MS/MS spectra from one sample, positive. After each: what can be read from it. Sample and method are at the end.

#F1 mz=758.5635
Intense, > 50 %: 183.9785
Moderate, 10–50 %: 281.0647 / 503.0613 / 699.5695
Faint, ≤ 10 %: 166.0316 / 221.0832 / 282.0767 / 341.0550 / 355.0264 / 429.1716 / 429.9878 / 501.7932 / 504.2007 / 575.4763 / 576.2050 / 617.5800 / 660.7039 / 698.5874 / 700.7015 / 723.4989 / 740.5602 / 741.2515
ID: Ion formula C42H81NO8P+; adduct and structure open. It comes off at 85.5 min.

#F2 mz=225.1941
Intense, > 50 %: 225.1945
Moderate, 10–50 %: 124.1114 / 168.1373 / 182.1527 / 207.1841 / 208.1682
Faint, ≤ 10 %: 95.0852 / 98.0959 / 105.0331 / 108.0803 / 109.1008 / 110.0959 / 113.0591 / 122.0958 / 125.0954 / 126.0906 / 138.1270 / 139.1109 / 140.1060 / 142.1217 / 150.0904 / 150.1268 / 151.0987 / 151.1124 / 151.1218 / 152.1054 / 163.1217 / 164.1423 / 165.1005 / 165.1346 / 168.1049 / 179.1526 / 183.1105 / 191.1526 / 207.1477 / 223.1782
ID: C13H25N2O+; most likely C13H24N2O as [M+H]+. No structure assigned. It comes off at 80.2 min.
Peak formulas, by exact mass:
  108.0803 = C7H10N+
  110.0959 = C7H12N+
  122.0958 = C8H12N+
  124.1114 = C8H14N+
  125.0954 = C8H13O+
  138.1270 = C9H16N+ loss of C4H9NO
  139.1109 = C9H15O+ loss of C4H10N2
  142.1217 = C8H16NO+ loss of C5H9N
  150.1268 = C10H16N+ loss of C3H9NO
  151.1218 = C9H15N2+ loss of C4H10O
  164.1423 = C11H18N+ loss of C2H7NO
  168.1373 = C10H18NO+ loss of C3H7N
  179.1526 = C11H19N2+ loss of C2H6O
  182.1527 = C11H20NO+ loss of C2H5N
  207.1841 = C13H23N2+ loss of H2O
  208.1682 = C13H22NO+ loss of NH3
  225.1945 = precursor

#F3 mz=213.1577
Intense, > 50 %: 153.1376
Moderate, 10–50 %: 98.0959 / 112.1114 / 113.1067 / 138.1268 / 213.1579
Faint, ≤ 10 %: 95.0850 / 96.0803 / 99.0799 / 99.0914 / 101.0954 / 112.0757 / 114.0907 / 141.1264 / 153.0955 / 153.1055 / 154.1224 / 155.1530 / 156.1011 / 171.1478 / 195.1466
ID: Ion formula C11H21N2O2+; adduct and structure open. It comes off at 82.3 min.
Peak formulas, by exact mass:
  96.0803 = C6H10N+
  98.0959 = C6H12N+
  99.0799 = C6H11O+
  112.1114 = C7H14N+
  113.1067 = C6H13N2+
  138.1268 = C9H16N+ loss of C2H5NO2
  141.1264 = C9H17O+ loss of C2H4N2O
  153.1376 = C9H17N2+ loss of C2H4O2
  213.1579 = precursor

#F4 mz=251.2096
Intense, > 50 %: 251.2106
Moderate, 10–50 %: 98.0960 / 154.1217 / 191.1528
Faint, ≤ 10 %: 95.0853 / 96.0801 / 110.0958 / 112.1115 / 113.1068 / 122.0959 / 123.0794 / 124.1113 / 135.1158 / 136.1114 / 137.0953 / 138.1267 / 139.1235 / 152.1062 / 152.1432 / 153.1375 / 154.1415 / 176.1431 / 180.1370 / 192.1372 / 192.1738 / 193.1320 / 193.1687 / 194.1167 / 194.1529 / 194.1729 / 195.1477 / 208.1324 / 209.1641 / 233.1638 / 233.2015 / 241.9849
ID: Best formula C15H26N2O as [M+H]+; not identified further. It comes off at 83.1 min.
Peak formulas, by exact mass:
  95.0853 = C7H11+
  96.0801 = C6H10N+
  98.0960 = C6H12N+
  110.0958 = C7H12N+
  112.1115 = C7H14N+
  113.1068 = C6H13N2+
  122.0959 = C8H12N+
  123.0794 = C8H11O+
  124.1113 = C8H14N+
  135.1158 = C10H15+
  136.1114 = C9H14N+
  137.0953 = C9H13O+
  138.1267 = C9H16N+
  152.1062 = C9H14NO+ loss of C6H13N
  152.1432 = C10H18N+ loss of C5H9NO
  153.1375 = C9H17N2+ loss of C6H10O
  154.1217 = C9H16NO+ loss of C6H11N
  176.1431 = C12H18N+ loss of C3H9NO
  180.1370 = C11H18NO+ loss of C4H9N
  191.1528 = C12H19N2+ loss of C3H8O
  192.1372 = C12H18NO+ loss of C3H9N
  192.1738 = C13H22N+ loss of C2H5NO
  193.1320 = C11H17N2O+ loss of C4H10
  193.1687 = C12H21N2+ loss of C3H6O
  194.1529 = C12H20NO+ loss of C3H7N
  195.1477 = C11H19N2O+ loss of C4H8
  209.1641 = C12H21N2O+ loss of C3H6
  251.2106 = precursor

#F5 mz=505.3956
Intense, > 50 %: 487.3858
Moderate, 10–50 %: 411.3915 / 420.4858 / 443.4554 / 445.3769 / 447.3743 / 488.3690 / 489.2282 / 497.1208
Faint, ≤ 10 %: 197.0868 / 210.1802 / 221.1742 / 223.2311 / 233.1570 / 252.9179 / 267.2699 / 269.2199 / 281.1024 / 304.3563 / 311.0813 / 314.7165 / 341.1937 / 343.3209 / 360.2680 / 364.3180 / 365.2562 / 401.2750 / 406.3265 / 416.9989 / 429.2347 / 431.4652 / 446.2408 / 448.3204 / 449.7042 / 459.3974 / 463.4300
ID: Ion formula C30H53N2O4+; adduct and structure open. It comes off at 85.4 min.
Peak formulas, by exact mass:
  221.1742 = C11H25O4+
  269.2199 = C15H29N2O2+
  364.3180 = C23H42NO2+
  445.3769 = C28H49N2O2+ loss of C2H4O2
  487.3858 = C30H51N2O3+ loss of H2O
  488.3690 = C30H50NO4+ loss of NH3

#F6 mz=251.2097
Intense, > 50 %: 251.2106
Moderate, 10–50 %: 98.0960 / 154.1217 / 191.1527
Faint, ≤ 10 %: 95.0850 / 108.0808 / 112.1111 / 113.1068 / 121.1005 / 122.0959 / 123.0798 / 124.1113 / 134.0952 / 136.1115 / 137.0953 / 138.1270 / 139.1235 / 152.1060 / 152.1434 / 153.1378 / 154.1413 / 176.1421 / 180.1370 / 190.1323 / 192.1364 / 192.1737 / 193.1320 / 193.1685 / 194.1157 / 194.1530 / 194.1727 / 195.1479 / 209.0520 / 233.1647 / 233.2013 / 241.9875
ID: Ion C15H27N2O+; neutral C15H26N2O, RDBE 4; structure open. It comes off at 90.0 min.
Peak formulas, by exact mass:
  95.0850 = C7H11+
  98.0960 = C6H12N+
  108.0808 = C7H10N+
  112.1111 = C7H14N+
  113.1068 = C6H13N2+
  121.1005 = C9H13+
  122.0959 = C8H12N+
  123.0798 = C8H11O+
  124.1113 = C8H14N+
  134.0952 = C9H12N+
  136.1115 = C9H14N+
  137.0953 = C9H13O+
  138.1270 = C9H16N+
  152.1060 = C9H14NO+ loss of C6H13N
  152.1434 = C10H18N+ loss of C5H9NO
  153.1378 = C9H17N2+ loss of C6H10O
  154.1217 = C9H16NO+ loss of C6H11N
  176.1421 = C12H18N+ loss of C3H9NO
  180.1370 = C11H18NO+ loss of C4H9N
  191.1527 = C12H19N2+ loss of C3H8O
  192.1364 = C12H18NO+ loss of C3H9N
  192.1737 = C13H22N+ loss of C2H5NO
  193.1320 = C11H17N2O+ loss of C4H10
  193.1685 = C12H21N2+ loss of C3H6O
  194.1530 = C12H20NO+ loss of C3H7N
  195.1479 = C11H19N2O+ loss of C4H8
  251.2106 = precursor

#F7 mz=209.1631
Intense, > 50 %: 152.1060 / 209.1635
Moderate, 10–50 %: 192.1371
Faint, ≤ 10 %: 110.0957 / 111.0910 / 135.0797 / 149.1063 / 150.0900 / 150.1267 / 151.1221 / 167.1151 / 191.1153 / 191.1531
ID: C12H21N2O+; most likely C12H20N2O as [M+H]+. No structure assigned. It comes off at 81.3 min.
Peak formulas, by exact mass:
  151.1221 = C9H15N2+ loss of C3H6O
  152.1060 = C9H14NO+ loss of C3H7N
  191.1531 = C12H19N2+ loss of H2O
  192.1371 = C12H18NO+ loss of NH3
  209.1635 = precursor

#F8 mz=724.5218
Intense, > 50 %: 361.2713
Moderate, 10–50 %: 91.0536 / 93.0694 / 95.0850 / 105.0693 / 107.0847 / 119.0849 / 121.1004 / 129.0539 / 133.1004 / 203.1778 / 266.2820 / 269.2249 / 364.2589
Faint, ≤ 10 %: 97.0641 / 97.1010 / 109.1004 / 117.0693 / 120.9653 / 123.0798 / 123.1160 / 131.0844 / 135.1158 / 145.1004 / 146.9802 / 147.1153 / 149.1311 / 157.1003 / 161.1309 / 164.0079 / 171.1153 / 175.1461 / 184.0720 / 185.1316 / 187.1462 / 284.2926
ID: Ion formula C41H75NO7P+; adduct and structure open. It comes off at 80.8 min.
Peak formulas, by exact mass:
  91.0536 = C7H7+
  93.0694 = C7H9+
  95.0850 = C7H11+
  97.0641 = C6H9O+
  105.0693 = C8H9+
  107.0847 = C8H11+
  109.1004 = C8H13+
  117.0693 = C9H9+
  119.0849 = C9H11+
  121.1004 = C9H13+
  123.0798 = C8H11O+
  123.1160 = C9H15+
  129.0539 = C6H9O3+
  131.0844 = C10H11+
  133.1004 = C10H13+
  135.1158 = C10H15+
  145.1004 = C11H13+
  147.1153 = C11H15+
  149.1311 = C11H17+
  157.1003 = C12H13+
  161.1309 = C12H17+
  171.1153 = C13H15+
  184.0720 = C5H15NO4P+
  185.1316 = C14H17+
  187.1462 = C14H19+
  203.1778 = C15H23+
  266.2820 = C18H36N+
  269.2249 = C20H29+
  284.2926 = C18H38NO+
  361.2713 = C23H37O3+
  364.2589 = C18H39NO4P+

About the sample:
Source: Mus musculus
Study design: Lipidomics of mouse lungs during normal postnatal development, comparing post-natal day 7, day 14 and adult animals. Lipid fractions from a modified Folch extraction were analysed by LC-MS/MS.
This injection: material: lung; method: LC-MS/MS lipidomics, HSS T3 column, Velos Orbitrap, positive mode; strain: C57BL/6J
Data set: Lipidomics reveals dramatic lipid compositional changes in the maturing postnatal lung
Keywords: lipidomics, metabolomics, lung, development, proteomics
